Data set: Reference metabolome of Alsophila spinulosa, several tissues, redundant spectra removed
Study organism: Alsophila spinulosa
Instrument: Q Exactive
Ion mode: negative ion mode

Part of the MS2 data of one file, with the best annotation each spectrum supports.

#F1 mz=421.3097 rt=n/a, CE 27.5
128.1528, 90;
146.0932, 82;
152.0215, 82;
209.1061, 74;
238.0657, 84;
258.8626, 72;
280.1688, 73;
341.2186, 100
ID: Not annotated.

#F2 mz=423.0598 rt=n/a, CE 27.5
59.0138, 8 "C2H3O2-";
78.9590, 9;
96.9601, 100 "HO4S-";
96.9692, 14
ID: Ion C15H19O12S-, likely [M-H]- of C15H20O12S; structure open.

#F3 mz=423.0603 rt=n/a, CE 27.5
59.0138, 5 "C2H3O2-";
78.9591, 7;
96.9601, 100 "HO4S-";
119.0502, 4 "C8H7O-";
135.0453, 9 "C8H7O2-";
161.0244, 5 "C9H5O3-";
179.0354, 7 "C9H7O4-"
ID: Ion C15H19O12S-, likely [M-H]- of C15H20O12S; structure open.
